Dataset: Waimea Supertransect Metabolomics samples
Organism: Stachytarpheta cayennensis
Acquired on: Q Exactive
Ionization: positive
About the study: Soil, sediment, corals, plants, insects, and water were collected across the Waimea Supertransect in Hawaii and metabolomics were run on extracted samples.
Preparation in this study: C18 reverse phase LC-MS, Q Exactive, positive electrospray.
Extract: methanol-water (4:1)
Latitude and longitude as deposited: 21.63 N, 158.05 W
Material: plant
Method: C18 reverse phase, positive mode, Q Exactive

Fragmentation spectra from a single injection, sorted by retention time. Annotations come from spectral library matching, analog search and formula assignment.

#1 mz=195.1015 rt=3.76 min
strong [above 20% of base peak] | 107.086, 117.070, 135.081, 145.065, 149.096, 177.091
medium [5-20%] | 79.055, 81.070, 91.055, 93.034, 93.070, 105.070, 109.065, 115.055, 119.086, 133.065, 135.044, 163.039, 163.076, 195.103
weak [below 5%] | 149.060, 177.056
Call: Composition C11H15O3+; not identified further. Estimated probability 1.00.
Annotated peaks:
- m/z 79.055 C6H7+ (C5H8O3 lost)
- m/z 81.070 C6H9+ (C5H6O3 lost)
- m/z 91.055 C7H7+ (C4H8O3 lost)
- m/z 93.034 C6H5O+ (C5H10O2 lost)
- m/z 93.070 C7H9+ (C4H6O3 lost)
- m/z 105.070 C8H9+ (C3H6O3 lost)
- m/z 107.086 C8H11+ (C3H4O3 lost)
- m/z 109.065 C7H9O+ (C4H6O2 lost)
- m/z 115.055 C9H7+ (C2H8O3 lost)
- m/z 117.070 C9H9+ (C2H6O3 lost)
- m/z 119.086 C9H11+ (C2H4O3 lost)
- m/z 133.065 C9H9O+ (C2H6O2 lost)
- m/z 135.044 C8H7O2+ (C3H8O lost)
- m/z 135.081 C9H11O+ (C2H4O2 lost)
- m/z 145.065 C10H9O+ (CH6O2 lost)
- m/z 149.060 C9H9O2+ (C2H6O lost)
- m/z 149.096 C10H13O+ (CH2O2 lost)
- m/z 163.076 C10H11O2+ (CH4O lost)
- m/z 177.091 C11H13O2+ (H2O lost)
- m/z 195.103 precursor

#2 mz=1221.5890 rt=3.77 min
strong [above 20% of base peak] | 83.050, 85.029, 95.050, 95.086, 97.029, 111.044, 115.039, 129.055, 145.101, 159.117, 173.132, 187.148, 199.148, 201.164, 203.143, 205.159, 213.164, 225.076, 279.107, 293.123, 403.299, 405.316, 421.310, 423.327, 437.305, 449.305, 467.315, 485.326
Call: Composition C58H93O27+; not identified further. Class: Prenol lipids. Estimated probability 0.99.
Annotated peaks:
- m/z 83.050 C5H7O+
- m/z 85.029 C4H5O2+
- m/z 95.050 C6H7O+
- m/z 95.086 C7H11+
- m/z 97.029 C5H5O2+
- m/z 111.044 C6H7O2+
- m/z 115.039 C5H7O3+
- m/z 129.055 C6H9O3+
- m/z 145.101 C11H13+
- m/z 159.117 C12H15+
- m/z 173.132 C13H17+
- m/z 187.148 C14H19+
- m/z 199.148 C15H19+
- m/z 201.164 C15H21+
- m/z 203.143 C14H19O+
- m/z 205.159 C14H21O+
- m/z 213.164 C16H21+
- m/z 225.076 C11H13O5+
- m/z 279.107 C11H19O8+
- m/z 403.299 C29H39O+
- m/z 405.316 C29H41O+
- m/z 421.310 C29H41O2+
- m/z 423.327 C29H43O2+
- m/z 437.305 C29H41O3+
- m/z 449.305 C30H41O3+
- m/z 467.315 C30H43O4+
- m/z 485.326 C30H45O5+

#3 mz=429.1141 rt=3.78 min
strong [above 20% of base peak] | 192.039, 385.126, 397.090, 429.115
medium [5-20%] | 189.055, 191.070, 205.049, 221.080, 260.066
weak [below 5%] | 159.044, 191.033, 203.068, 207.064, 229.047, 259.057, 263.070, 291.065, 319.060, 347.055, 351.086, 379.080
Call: C20H22NaO9+; most likely C20H22O9 as [M+Na]+. No structure assigned. Estimated probability 0.90.
Annotated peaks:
- m/z 159.044 C10H7O2+
- m/z 189.055 C11H9O3+
- m/z 191.033 C8H8NaO4+
- m/z 191.070 C11H11O3+
- m/z 192.039 C8H9NaO4+•
- m/z 203.068 C10H12NaO3+
- m/z 205.049 C11H9O4+
- m/z 229.047 C11H10NaO4+
- m/z 263.070 C17H11O3+ (C3H11NaO6 lost)
- m/z 291.065 C18H11O4+ (C2H11NaO5 lost)
- m/z 351.086 C20H15O6+ (H7NaO3 lost)
- m/z 385.126 C19H22NaO7+ (CO2 lost)
- m/z 397.090 C19H18NaO8+ (CH4O lost)
- m/z 429.115 precursor

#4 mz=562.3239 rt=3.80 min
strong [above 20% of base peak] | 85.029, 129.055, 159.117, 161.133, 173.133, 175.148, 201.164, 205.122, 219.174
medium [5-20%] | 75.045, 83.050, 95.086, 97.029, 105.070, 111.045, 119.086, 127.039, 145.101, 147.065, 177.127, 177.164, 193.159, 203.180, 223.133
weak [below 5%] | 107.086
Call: C27H48NO11+; most likely C27H44O11 as [M+NH4]+. No structure assigned. Estimated probability 0.98.
Annotated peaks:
- m/z 75.045 C3H7O2+
- m/z 83.050 C5H7O+
- m/z 85.029 C4H5O2+
- m/z 95.086 C7H11+
- m/z 97.029 C5H5O2+
- m/z 105.070 C8H9+
- m/z 107.086 C8H11+
- m/z 111.045 C6H7O2+
- m/z 119.086 C9H11+
- m/z 127.039 C6H7O3+
- m/z 129.055 C6H9O3+
- m/z 145.101 C11H13+
- m/z 147.065 C6H11O4+
- m/z 159.117 C12H15+
- m/z 161.133 C12H17+
- m/z 173.133 C13H17+
- m/z 175.148 C13H19+
- m/z 177.127 C12H17O+
- m/z 177.164 C13H21+
- m/z 193.159 C13H21O+
- m/z 201.164 C15H21+
- m/z 203.180 C15H23+
- m/z 205.122 C13H17O2+
- m/z 219.174 C15H23O+
- m/z 223.133 C13H19O3+

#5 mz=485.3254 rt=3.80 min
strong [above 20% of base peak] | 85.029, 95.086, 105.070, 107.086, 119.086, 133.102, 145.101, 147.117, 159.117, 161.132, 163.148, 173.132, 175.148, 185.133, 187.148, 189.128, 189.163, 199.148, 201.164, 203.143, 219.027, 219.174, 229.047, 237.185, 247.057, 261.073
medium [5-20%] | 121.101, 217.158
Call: Composition C30H45O5+; not identified further. Estimated probability 1.00.
Annotated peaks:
- m/z 85.029 C4H5O2+
- m/z 95.086 C7H11+
- m/z 105.070 C8H9+
- m/z 107.086 C8H11+
- m/z 119.086 C9H11+
- m/z 121.101 C9H13+
- m/z 133.102 C10H13+
- m/z 145.101 C11H13+
- m/z 147.117 C11H15+
- m/z 159.117 C12H15+
- m/z 161.132 C12H17+
- m/z 163.148 C12H19+
- m/z 173.132 C13H17+
- m/z 175.148 C13H19+
- m/z 185.133 C14H17+
- m/z 187.148 C14H19+
- m/z 189.128 C13H17O+
- m/z 189.163 C14H21+
- m/z 199.148 C15H19+
- m/z 201.164 C15H21+
- m/z 203.143 C14H19O+
- m/z 217.158 C15H21O+
- m/z 219.174 C15H23O+
- m/z 237.185 C15H25O2+

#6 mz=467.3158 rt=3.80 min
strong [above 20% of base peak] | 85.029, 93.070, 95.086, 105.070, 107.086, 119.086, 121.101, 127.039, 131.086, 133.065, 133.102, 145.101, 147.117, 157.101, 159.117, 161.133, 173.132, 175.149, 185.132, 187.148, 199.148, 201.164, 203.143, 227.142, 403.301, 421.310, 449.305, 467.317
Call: Level 3: related to the [M+H-H2O]+ ion of Asiatic Acid, CC1CCC2(C(=O)O)CCC3(C)C(=CCC4C5(C)CC(O)C(O)C(C)(CO)C5CCC43C)C2C1C, with -H4 (-4.0313 Da). Ion formula C30H43O4+. Treat the relationship as a lead only. Possibly an in-source product of 2.
Annotated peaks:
- m/z 93.070 C7H9+
- m/z 95.086 C7H11+
- m/z 105.070 C8H9+
- m/z 107.086 C8H11+
- m/z 119.086 C9H11+
- m/z 121.101 C9H13+
- m/z 131.086 C10H11+
- m/z 133.102 C10H13+
- m/z 145.101 C11H13+
- m/z 147.117 C11H15+
- m/z 157.101 C12H13+
- m/z 159.117 C12H15+
- m/z 161.133 C12H17+
- m/z 173.132 C13H17+
- m/z 175.149 C13H19+
- m/z 185.132 C14H17+
- m/z 187.148 C14H19+
- m/z 199.148 C15H19+
- m/z 201.164 C15H21+
- m/z 403.301 C29H39O+ (CH2O2 + H2O lost)
- m/z 421.310 C29H41O2+ (CH2O2 lost)
- m/z 449.305 C30H41O3+ (H2O lost)
- m/z 467.317 precursor

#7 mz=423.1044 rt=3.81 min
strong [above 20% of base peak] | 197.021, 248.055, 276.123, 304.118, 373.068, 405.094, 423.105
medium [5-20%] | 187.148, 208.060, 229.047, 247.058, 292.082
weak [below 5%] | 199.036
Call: C21H20NaO8+; most likely C21H20O8 as [M+Na]+. No structure assigned. Estimated probability 0.95.
Annotated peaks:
- m/z 197.021 C10H6NaO3+
- m/z 199.036 C10H8NaO3+
- m/z 229.047 C11H10NaO4+ (C10H10O4 lost)
- m/z 247.058 C11H12NaO5+ (C10H8O3 lost)
- m/z 405.094 C21H18NaO7+ (H2O lost)
- m/z 423.105 precursor

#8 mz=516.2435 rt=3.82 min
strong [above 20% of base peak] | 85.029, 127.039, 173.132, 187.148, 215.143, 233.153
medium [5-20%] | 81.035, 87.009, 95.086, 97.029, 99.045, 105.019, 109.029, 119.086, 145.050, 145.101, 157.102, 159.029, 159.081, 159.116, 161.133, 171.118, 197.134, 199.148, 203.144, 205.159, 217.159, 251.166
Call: C24H38NO11+; most likely C24H34O11 as [M+NH4]+. No structure assigned. Estimated probability 0.97.
Annotated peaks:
- m/z 81.035 C5H5O+
- m/z 85.029 C4H5O2+
- m/z 87.009 C3H3O3+
- m/z 95.086 C7H11+
- m/z 97.029 C5H5O2+
- m/z 99.045 C5H7O2+
- m/z 105.019 C3H5O4+
- m/z 109.029 C6H5O2+
- m/z 119.086 C9H11+
- m/z 127.039 C6H7O3+
- m/z 145.050 C6H9O4+
- m/z 145.101 C11H13+
- m/z 157.102 C12H13+
- m/z 159.029 C6H7O5+
- m/z 159.081 C11H11O+
- m/z 159.116 C12H15+
- m/z 161.133 C12H17+
- m/z 171.118 C13H15+
- m/z 173.132 C13H17+
- m/z 187.148 C14H19+
- m/z 197.134 C15H17+
- m/z 199.148 C15H19+
- m/z 203.144 C14H19O+
- m/z 205.159 C14H21O+
- m/z 215.143 C15H19O+
- m/z 217.159 C15H21O+
- m/z 233.153 C15H21O2+

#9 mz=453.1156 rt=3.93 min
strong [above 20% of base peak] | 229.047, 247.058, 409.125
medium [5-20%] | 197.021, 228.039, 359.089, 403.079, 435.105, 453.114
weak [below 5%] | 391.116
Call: C22H22NaO9+; most likely C22H22O9 as [M+Na]+. No structure assigned. Estimated probability 0.97.
Annotated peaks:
- m/z 197.021 C10H6NaO3+
- m/z 229.047 C11H10NaO4+
- m/z 247.058 C11H12NaO5+
- m/z 359.089 C20H16NaO5+ (C2H6O4 lost)
- m/z 391.116 C21H20NaO6+ (CH2O3 lost)
- m/z 409.125 C21H22NaO7+ (CO2 lost)
- m/z 435.105 C22H20NaO8+ (H2O lost)
- m/z 453.114 precursor

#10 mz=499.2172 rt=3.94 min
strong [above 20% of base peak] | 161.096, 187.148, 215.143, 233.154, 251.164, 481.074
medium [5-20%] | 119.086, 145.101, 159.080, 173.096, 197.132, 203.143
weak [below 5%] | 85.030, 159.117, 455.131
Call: C24H35O11+; most likely C24H34O11 as [M+H]+. No structure assigned. Estimated probability 0.95.
Annotated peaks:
- m/z 119.086 C9H11+
- m/z 145.101 C11H13+
- m/z 159.080 C11H11O+
- m/z 159.117 C12H15+
- m/z 161.096 C11H13O+
- m/z 173.096 C12H13O+
- m/z 187.148 C14H19+
- m/z 197.132 C15H17+
- m/z 203.143 C14H19O+
- m/z 215.143 C15H19O+
- m/z 233.154 C15H21O2+
- m/z 251.164 C15H23O3+

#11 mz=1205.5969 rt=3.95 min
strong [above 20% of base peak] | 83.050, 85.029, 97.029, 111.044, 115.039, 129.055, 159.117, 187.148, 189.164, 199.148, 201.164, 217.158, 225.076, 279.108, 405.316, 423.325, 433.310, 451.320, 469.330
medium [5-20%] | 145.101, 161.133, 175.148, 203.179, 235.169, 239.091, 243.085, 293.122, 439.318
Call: Composition C58H93O26+; not identified further. Class: Prenol lipids. Estimated probability 1.00.
Annotated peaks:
- m/z 83.050 C5H7O+
- m/z 85.029 C4H5O2+
- m/z 97.029 C5H5O2+
- m/z 111.044 C6H7O2+
- m/z 115.039 C5H7O3+
- m/z 129.055 C6H9O3+
- m/z 145.101 C11H13+
- m/z 159.117 C12H15+
- m/z 161.133 C12H17+
- m/z 175.148 C13H19+
- m/z 187.148 C14H19+
- m/z 189.164 C14H21+
- m/z 199.148 C15H19+
- m/z 201.164 C15H21+
- m/z 203.179 C15H23+
- m/z 217.158 C15H21O+
- m/z 225.076 C11H13O5+
- m/z 235.169 C15H23O2+
- m/z 239.091 C12H15O5+
- m/z 279.108 C11H19O8+
- m/z 405.316 C29H41O+
- m/z 433.310 C30H41O2+
- m/z 451.320 C30H43O3+

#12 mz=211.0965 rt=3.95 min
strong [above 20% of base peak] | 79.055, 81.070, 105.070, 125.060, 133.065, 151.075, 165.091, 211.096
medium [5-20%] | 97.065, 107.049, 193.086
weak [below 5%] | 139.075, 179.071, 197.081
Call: Composition C11H15O4+; not identified further. Estimated probability 1.00.
Candidates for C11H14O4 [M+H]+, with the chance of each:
- COC(=O)C1CC=CC2(C)COC(=O)C12: 4%
- COC(=O)C1CC=CC2C(C)OC(=O)C12: 3%
- COC(=O)C1COC(=O)C2=C(C)CCC21 (in silico): 3%
- something else: 90%
Annotated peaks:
- m/z 79.055 C6H7+ (C5H8O4 lost)
- m/z 81.070 C6H9+ (C5H6O4 lost)
- m/z 97.065 C6H9O+ (C5H6O3 lost)
- m/z 105.070 C8H9+ (C3H6O4 lost)
- m/z 107.049 C7H7O+ (C4H8O3 lost)
- m/z 125.060 C7H9O2+ (C4H6O2 lost)
- m/z 133.065 C9H9O+ (C2H6O3 lost)
- m/z 139.075 C8H11O2+ (C3H4O2 lost)
- m/z 151.075 C9H11O2+ (C2H4O2 lost)
- m/z 165.091 C10H13O2+ (CH2O2 lost)
- m/z 179.071 C10H11O3+ (CH4O lost)
- m/z 193.086 C11H13O3+ (H2O lost)
- m/z 197.081 C10H13O4+ (CH2 lost)
- m/z 211.096 precursor

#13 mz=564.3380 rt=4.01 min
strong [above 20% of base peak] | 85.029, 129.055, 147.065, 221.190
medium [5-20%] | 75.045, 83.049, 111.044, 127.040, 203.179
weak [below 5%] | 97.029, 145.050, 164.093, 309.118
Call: C27H50NO11+; most likely C27H46O11 as [M+NH4]+. No structure assigned. Estimated probability 0.98.
Annotated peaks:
- m/z 75.045 C3H7O2+
- m/z 83.049 C5H7O+
- m/z 85.029 C4H5O2+
- m/z 97.029 C5H5O2+
- m/z 111.044 C6H7O2+
- m/z 127.040 C6H7O3+
- m/z 129.055 C6H9O3+
- m/z 145.050 C6H9O4+
- m/z 147.065 C6H11O4+
- m/z 164.093 C6H14NO4+
- m/z 203.179 C15H23+
- m/z 221.190 C15H25O+
- m/z 309.118 C12H21O9+

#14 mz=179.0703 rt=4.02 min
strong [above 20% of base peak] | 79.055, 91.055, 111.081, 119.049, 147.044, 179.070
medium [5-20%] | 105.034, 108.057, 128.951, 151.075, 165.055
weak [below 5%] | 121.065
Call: Composition C10H11O3+; not identified further. Estimated probability 1.00.
Annotated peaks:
- m/z 79.055 C6H7+ (C4H4O3 lost)
- m/z 91.055 C7H7+ (C3H4O3 lost)
- m/z 105.034 C7H5O+ (C3H6O2 lost)
- m/z 119.049 C8H7O+ (C2H4O2 lost)
- m/z 121.065 C8H9O+ (C2H2O2 lost)
- m/z 147.044 C9H7O2+ (CH4O lost)
- m/z 151.075 C9H11O2+ (CO lost)
- m/z 165.055 C9H9O3+ (CH2 lost)
- m/z 179.070 precursor

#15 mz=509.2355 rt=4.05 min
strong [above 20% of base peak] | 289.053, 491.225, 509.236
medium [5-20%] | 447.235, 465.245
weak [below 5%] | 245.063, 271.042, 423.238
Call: C24H38NaO10+; most likely C24H38O10 as [M+Na]+. No structure assigned. Estimated probability 0.99.
Annotated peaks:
- m/z 245.063 C8H14NaO7+
- m/z 271.042 C9H12NaO8+
- m/z 289.053 C9H14NaO9+
- m/z 447.235 C23H36NaO7+ (CH2O3 lost)
- m/z 465.245 C23H38NaO8+ (CO2 lost)
- m/z 491.225 C24H36NaO9+ (H2O lost)
- m/z 509.236 precursor

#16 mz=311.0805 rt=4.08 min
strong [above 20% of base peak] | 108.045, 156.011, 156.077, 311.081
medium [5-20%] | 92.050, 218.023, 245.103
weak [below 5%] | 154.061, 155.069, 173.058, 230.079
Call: Putatively Sulfadimethoxine (C12H14N4O4S, [M+H]+): COc1cc(NS(=O)(=O)c2ccc(N)cc2)nc(OC)n1.
Annotated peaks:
- m/z 92.050 C6H6N+
- m/z 108.045 C6H6NO+
- m/z 154.061 C6H8N3O2+ (C6H7NO2S lost)
- m/z 156.011 C6H6NO2S+ (C6H9N3O2 lost)
- m/z 156.077 C6H10N3O2+ (C6H5NO2S lost)
- m/z 218.023 C6H8N3O4S+ (C6H7N lost)
- m/z 245.103 C12H13N4O2+ (H2O2S lost)
- m/z 311.081 precursor

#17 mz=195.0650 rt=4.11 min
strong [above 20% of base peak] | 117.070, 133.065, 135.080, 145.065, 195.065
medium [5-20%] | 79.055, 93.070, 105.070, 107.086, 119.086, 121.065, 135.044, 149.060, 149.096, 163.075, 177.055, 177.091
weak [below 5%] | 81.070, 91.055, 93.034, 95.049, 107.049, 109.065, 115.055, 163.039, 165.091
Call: Composition C10H11O4+; not identified further. Estimated probability 1.00.
Annotated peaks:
- m/z 79.055 C6H7+ (C4H4O4 lost)
- m/z 81.070 C6H9+ (C4H2O4 lost)
- m/z 91.055 C7H7+ (C3H4O4 lost)
- m/z 93.034 C6H5O+ (C4H6O3 lost)
- m/z 93.070 C7H9+ (C3H2O4 lost)
- m/z 95.049 C6H7O+ (C4H4O3 lost)
- m/z 105.070 C8H9+ (C2H2O4 lost)
- m/z 107.049 C7H7O+ (C3H4O3 lost)
- m/z 107.086 C8H11+ (C2O4 lost)
- m/z 109.065 C7H9O+ (C3H2O3 lost)
- m/z 115.055 C9H7+ (CH4O4 lost)
- m/z 117.070 C9H9+ (CH2O4 lost)
- m/z 121.065 C8H9O+ (C2H2O3 lost)
- m/z 133.065 C9H9O+ (CH2O3 lost)
- m/z 135.044 C8H7O2+ (C2H4O2 lost)
- m/z 149.060 C9H9O2+ (CH2O2 lost)
- m/z 163.039 C9H7O3+ (CH4O lost)
- m/z 177.055 C10H9O3+ (H2O lost)
- m/z 195.065 precursor

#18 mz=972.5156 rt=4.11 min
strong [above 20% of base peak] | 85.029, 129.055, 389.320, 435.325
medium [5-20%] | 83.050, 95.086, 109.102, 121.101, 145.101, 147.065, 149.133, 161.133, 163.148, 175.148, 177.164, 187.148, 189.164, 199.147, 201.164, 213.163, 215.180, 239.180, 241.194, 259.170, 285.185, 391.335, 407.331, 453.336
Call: C48H78NO19+; most likely C48H74O19 as [M+NH4]+. No structure assigned. Estimated probability 0.98.
Candidates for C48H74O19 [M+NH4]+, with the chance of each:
- CC1OC(OC2C(OC3C(OC4CCC5(C)C(CCC6(C)C5CC=C5C7CC8(C)CC(OC8=O)C7(C)CCC56C)C4(C)CO)OC(C(=O)O)C(O)C3O)OC(CO)C(O)C2O)C(O)C(O)C1O: 32%
- Dumortierinoside A, CC1OC(OC2C(OC3C(OC4CCC5(C)C(CCC6(C)C5CC=C5C7CC(C)(C)CC(O)C78CC(OC8=O)C56C)C4(C)C)OC(C(=O)O)C(O)C3O)OC(CO)C(O)C2O)C(O)C(O)C1O: 6%
- CC1OC(OC2C(OC3C(OC4CCC5(C)C(CCC6(C)C5CC=C5C7CC(C)(C(=O)O)CC(=O)C7(C)CCC56C)C4(C)C)OC(C(=O)O)C(O)C3O)OC(CO)C(O)C2O)C(O)C(O)C1O: 6%
- something else: 56%
Annotated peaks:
- m/z 83.050 C5H7O+
- m/z 85.029 C4H5O2+
- m/z 95.086 C7H11+
- m/z 109.102 C8H13+
- m/z 121.101 C9H13+
- m/z 129.055 C6H9O3+
- m/z 145.101 C11H13+
- m/z 147.065 C6H11O4+
- m/z 149.133 C11H17+
- m/z 161.133 C12H17+
- m/z 163.148 C12H19+
- m/z 175.148 C13H19+
- m/z 177.164 C13H21+
- m/z 187.148 C14H19+
- m/z 189.164 C14H21+
- m/z 201.164 C15H21+
- m/z 213.163 C16H21+
- m/z 215.180 C16H23+
- m/z 239.180 C18H23+
- m/z 259.170 C17H23O2+
- m/z 285.185 C19H25O2+
- m/z 389.320 C29H41+
- m/z 407.331 C29H43O+
- m/z 435.325 C30H43O2+

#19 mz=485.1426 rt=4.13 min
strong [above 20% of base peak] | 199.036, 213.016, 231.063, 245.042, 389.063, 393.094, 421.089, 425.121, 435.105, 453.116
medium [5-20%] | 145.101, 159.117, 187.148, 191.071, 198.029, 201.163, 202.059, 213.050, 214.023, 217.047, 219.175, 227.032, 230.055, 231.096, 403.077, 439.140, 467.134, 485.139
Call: C23H26NaO10+; most likely C23H26O10 as [M+Na]+. No structure assigned. Estimated probability 0.91.
Annotated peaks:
- m/z 145.101 C11H13+
- m/z 159.117 C12H15+
- m/z 187.148 C14H19+
- m/z 191.071 C11H11O3+
- m/z 198.029 C10H7NaO3+•
- m/z 199.036 C10H8NaO3+
- m/z 201.163 C15H21+
- m/z 213.016 C10H6NaO4+
- m/z 217.047 C10H10NaO4+
- m/z 219.175 C15H23O+
- m/z 227.032 C11H8NaO4+
- m/z 230.055 C11H11NaO4+•
- m/z 231.063 C11H12NaO4+
- m/z 245.042 C11H10NaO5+
- m/z 425.121 C21H22NaO8+ (C2H4O2 lost)
- m/z 453.116 C22H22NaO9+ (CH4O lost)
- m/z 467.134 C23H24NaO9+ (H2O lost)
- m/z 485.139 precursor

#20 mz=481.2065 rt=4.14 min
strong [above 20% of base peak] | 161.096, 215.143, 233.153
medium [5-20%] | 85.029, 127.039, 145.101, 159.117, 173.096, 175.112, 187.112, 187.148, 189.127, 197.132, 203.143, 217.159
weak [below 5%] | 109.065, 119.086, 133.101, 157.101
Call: Composition C24H33O10+; not identified further. Estimated probability 0.99.
Annotated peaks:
- m/z 85.029 C4H5O2+
- m/z 109.065 C7H9O+
- m/z 119.086 C9H11+
- m/z 127.039 C6H7O3+
- m/z 133.101 C10H13+
- m/z 145.101 C11H13+
- m/z 157.101 C12H13+
- m/z 159.117 C12H15+
- m/z 161.096 C11H13O+
- m/z 173.096 C12H13O+
- m/z 175.112 C12H15O+
- m/z 187.112 C13H15O+
- m/z 187.148 C14H19+
- m/z 189.127 C13H17O+
- m/z 197.132 C15H17+
- m/z 203.143 C14H19O+
- m/z 215.143 C15H19O+
- m/z 217.159 C15H21O+
- m/z 233.153 C15H21O2+

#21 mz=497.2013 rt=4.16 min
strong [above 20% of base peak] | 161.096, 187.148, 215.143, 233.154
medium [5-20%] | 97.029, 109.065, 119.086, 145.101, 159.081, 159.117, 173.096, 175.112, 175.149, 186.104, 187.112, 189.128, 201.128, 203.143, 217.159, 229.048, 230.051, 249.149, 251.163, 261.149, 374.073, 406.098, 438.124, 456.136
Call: Composition C24H33O11+; not identified further. Estimated probability 0.92.
Annotated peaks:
- m/z 97.029 C5H5O2+
- m/z 109.065 C7H9O+
- m/z 119.086 C9H11+
- m/z 145.101 C11H13+
- m/z 159.081 C11H11O+
- m/z 159.117 C12H15+
- m/z 161.096 C11H13O+
- m/z 173.096 C12H13O+
- m/z 175.112 C12H15O+
- m/z 175.149 C13H19+
- m/z 187.112 C13H15O+
- m/z 187.148 C14H19+
- m/z 189.128 C13H17O+
- m/z 201.128 C14H17O+
- m/z 203.143 C14H19O+
- m/z 215.143 C15H19O+
- m/z 217.159 C15H21O+
- m/z 233.154 C15H21O2+
- m/z 249.149 C15H21O3+
- m/z 261.149 C16H21O3+

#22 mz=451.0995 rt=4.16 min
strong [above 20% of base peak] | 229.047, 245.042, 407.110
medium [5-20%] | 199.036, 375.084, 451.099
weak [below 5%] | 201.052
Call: C22H20NaO9+; most likely C22H20O9 as [M+Na]+. No structure assigned. Estimated probability 0.90.
Annotated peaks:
- m/z 199.036 C10H8NaO3+
- m/z 201.052 C10H10NaO3+
- m/z 229.047 C11H10NaO4+
- m/z 245.042 C11H10NaO5+
- m/z 375.084 C20H16NaO6+ (C2H4O3 lost)
- m/z 407.110 C21H20NaO7+ (CO2 lost)
- m/z 451.099 precursor
